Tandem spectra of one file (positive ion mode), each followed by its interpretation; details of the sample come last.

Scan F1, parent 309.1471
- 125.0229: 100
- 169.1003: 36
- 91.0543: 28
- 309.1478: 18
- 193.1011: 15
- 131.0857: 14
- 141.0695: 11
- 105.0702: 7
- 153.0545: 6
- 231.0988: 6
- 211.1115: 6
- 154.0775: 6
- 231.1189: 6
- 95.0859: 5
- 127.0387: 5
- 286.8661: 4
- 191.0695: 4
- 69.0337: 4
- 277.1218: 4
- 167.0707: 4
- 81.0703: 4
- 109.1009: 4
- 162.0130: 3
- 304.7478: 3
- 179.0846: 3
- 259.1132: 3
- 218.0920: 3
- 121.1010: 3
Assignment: Composition C20H21O3+; not identified further. It comes off at 10.1 min.
Annotated peaks: 309.1478 precursor; 211.1115 C15H15O+ loss of C5H6O2; 193.1011 C15H13+ loss of C5H8O3; 169.1003 C13H13+ loss of C7H8O3; 153.0545 C8H9O3+ loss of C12H12; 141.0695 C11H9+ loss of C9H12O3; 131.0857 C10H11+ loss of C10H10O3; 127.0387 C6H7O3+ loss of C14H14; 125.0229 C6H5O3+ loss of C14H16; 105.0702 C8H9+; 95.0859 C7H11+; 91.0543 C7H7+

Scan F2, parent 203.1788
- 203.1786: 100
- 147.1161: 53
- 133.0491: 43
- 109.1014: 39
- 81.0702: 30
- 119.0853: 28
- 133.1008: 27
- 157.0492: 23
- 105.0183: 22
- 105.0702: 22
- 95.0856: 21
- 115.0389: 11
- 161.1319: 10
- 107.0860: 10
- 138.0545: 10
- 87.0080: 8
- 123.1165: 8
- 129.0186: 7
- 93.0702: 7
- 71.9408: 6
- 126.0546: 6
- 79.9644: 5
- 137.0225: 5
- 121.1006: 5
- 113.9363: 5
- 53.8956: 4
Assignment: Composition C15H23+; not identified further. It comes off at 10.1 min.
Annotated peaks: 203.1786 precursor; 161.1319 C12H17+ loss of C3H6; 147.1161 C11H15+ loss of C4H8; 133.1008 C10H13+ loss of C5H10; 123.1165 C9H15+ loss of C6H8; 121.1006 C9H13+ loss of C6H10; 119.0853 C9H11+ loss of C6H12; 109.1014 C8H13+ loss of C7H10; 107.0860 C8H11+ loss of C7H12; 105.0702 C8H9+ loss of C7H14; 95.0856 C7H11+ loss of C8H12; 93.0702 C7H9+ loss of C8H14; 81.0702 C6H9+ loss of C9H14

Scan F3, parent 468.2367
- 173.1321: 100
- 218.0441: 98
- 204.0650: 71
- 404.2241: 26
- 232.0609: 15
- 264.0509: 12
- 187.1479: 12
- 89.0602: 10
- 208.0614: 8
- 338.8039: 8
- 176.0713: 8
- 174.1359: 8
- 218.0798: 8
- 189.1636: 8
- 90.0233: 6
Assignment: Likely formula C27H33NO6 ([M+H]+, ion C27H34NO6+). It comes off at 10.2 min.
Annotated peaks: 264.0509 C12H10NO6+; 232.0609 C12H10NO4+; 218.0798 C12H12NO3+; 218.0441 C11H8NO4+; 204.0650 C11H10NO3+; 189.1636 C14H21+; 187.1479 C14H19+; 176.0713 C10H10NO2+; 173.1321 C13H17+

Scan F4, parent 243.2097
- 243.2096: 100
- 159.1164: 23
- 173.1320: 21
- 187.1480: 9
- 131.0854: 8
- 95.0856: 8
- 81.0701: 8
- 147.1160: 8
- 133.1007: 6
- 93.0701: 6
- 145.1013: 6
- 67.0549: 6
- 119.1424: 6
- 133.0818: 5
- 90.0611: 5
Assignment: Composition C18H27+; not identified further. It comes off at 10.2 min.
Annotated peaks: 243.2096 precursor; 187.1480 C14H19+ loss of C4H8; 173.1320 C13H17+ loss of C5H10; 159.1164 C12H15+ loss of C6H12; 147.1160 C11H15+ loss of C7H12; 145.1013 C11H13+ loss of C7H14; 133.1007 C10H13+ loss of C8H14; 131.0854 C10H11+ loss of C8H16; 95.0856 C7H11+ loss of C11H16; 93.0701 C7H9+ loss of C11H18; 81.0701 C6H9+ loss of C12H18; 67.0549 C5H7+ loss of C13H20

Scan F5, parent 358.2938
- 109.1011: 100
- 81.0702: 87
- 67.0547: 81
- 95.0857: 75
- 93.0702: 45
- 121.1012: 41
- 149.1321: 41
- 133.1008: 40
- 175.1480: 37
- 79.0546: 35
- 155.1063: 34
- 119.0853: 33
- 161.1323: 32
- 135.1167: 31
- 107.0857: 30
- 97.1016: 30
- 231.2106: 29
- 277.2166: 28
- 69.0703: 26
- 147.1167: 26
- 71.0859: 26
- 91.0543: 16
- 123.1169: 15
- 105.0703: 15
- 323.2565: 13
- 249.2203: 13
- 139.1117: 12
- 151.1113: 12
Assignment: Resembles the [M+NH4]+ spectrum of MG 18:1 (m/z 374.3265); the precursor differs by -CH4. That gives C20H36O4 ([M+NH4]+). The scaffold is a hypothesis. It comes off at 10.2 min.
Annotated peaks: 323.2565 C20H35O3+ loss of H2O + NH3; 249.2203 C17H29O+ loss of C3H11NO3; 231.2106 C17H27+ loss of C3H13NO4; 175.1480 C13H19+ loss of C7H21NO4; 161.1323 C12H17+ loss of C8H23NO4; 151.1113 C10H15O+; 149.1321 C11H17+; 147.1167 C11H15+; 139.1117 C9H15O+; 135.1167 C10H15+; 133.1008 C10H13+; 123.1169 C9H15+; 121.1012 C9H13+; 119.0853 C9H11+; 109.1011 C8H13+; 107.0857 C8H11+; 105.0703 C8H9+; 97.1016 C7H13+; 95.0857 C7H11+; 93.0702 C7H9+; 91.0543 C7H7+; 81.0702 C6H9+; 79.0546 C6H7+; 71.0859 C5H11+; 69.0703 C5H9+; 67.0547 C5H7+

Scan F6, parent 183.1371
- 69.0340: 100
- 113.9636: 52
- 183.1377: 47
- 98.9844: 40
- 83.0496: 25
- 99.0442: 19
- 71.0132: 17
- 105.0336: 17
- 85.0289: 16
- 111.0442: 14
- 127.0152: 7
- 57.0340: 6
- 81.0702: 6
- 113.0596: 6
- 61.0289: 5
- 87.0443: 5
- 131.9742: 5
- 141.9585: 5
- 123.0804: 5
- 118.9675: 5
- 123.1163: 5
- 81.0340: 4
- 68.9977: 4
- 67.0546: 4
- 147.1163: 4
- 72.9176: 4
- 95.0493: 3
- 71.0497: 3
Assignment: Composition C11H19O2+; not identified further. It comes off at 10.3 min.
Annotated peaks: 183.1377 precursor; 123.1163 C9H15+ loss of C2H4O2; 123.0804 C8H11O+ loss of C3H8O; 113.0596 C6H9O2+ loss of C5H10; 111.0442 C6H7O2+ loss of C5H12; 99.0442 C5H7O2+ loss of C6H12; 87.0443 C4H7O2+ loss of C7H12; 85.0289 C4H5O2+ loss of C7H14; 83.0496 C5H7O+ loss of C6H12O; 81.0702 C6H9+ loss of C5H10O2; 81.0340 C5H5O+ loss of C6H14O; 71.0132 C3H3O2+ loss of C8H16; 69.0340 C4H5O+ loss of C7H14O; 68.9977 C3HO2+ loss of C8H18; 61.0289 C2H5O2+ loss of C9H14; 57.0340 C3H5O+ loss of C8H14O

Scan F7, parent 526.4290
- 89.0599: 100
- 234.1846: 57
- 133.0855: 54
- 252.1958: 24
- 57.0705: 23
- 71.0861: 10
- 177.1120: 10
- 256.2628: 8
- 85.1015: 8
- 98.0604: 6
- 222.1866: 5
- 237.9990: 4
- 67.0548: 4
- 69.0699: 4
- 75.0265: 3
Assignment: Composition C27H60NO8+; not identified further. Class: Organooxygen compounds. It comes off at 10.3 min.
Annotated peaks: 256.2628 C16H34NO+; 252.1958 C15H26NO2+; 234.1846 C15H24NO+; 85.1015 C6H13+; 71.0861 C5H11+; 57.0705 C4H9+

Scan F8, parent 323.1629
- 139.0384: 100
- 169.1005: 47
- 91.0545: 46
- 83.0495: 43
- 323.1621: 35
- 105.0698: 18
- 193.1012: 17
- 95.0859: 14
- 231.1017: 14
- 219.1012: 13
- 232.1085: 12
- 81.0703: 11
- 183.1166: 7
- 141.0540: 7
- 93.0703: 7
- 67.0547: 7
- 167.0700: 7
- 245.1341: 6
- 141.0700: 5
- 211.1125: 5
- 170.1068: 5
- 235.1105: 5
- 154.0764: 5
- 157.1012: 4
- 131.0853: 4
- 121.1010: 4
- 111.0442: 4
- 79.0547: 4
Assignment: Composition C21H23O3+; not identified further. It comes off at 10.3 min.
Annotated peaks: 323.1621 precursor; 235.1105 C17H15O+ loss of C4H8O2; 232.1085 C14H16O3+•; 231.1017 C14H15O3+ loss of C7H8; 219.1012 C13H15O3+ loss of C8H8; 193.1012 C15H13+ loss of C6H10O3; 183.1166 C14H15+ loss of C7H8O3; 169.1005 C13H13+ loss of C8H10O3; 167.0700 C9H11O3+ loss of C12H12; 157.1012 C12H13+ loss of C9H10O3; 141.0700 C11H9+ loss of C10H14O3; 141.0540 C7H9O3+ loss of C14H14; 139.0384 C7H7O3+ loss of C14H16; 131.0853 C10H11+ loss of C11H12O3; 121.1010 C9H13+; 111.0442 C6H7O2+; 105.0698 C8H9+; 95.0859 C7H11+; 93.0703 C7H9+; 91.0545 C7H7+; 83.0495 C5H7O+; 81.0703 C6H9+; 67.0547 C5H7+

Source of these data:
Organisms in the study include: Bacteria, Fungi
MS platform: Q Exactive Plus
Material: building material coupon swab
Setting: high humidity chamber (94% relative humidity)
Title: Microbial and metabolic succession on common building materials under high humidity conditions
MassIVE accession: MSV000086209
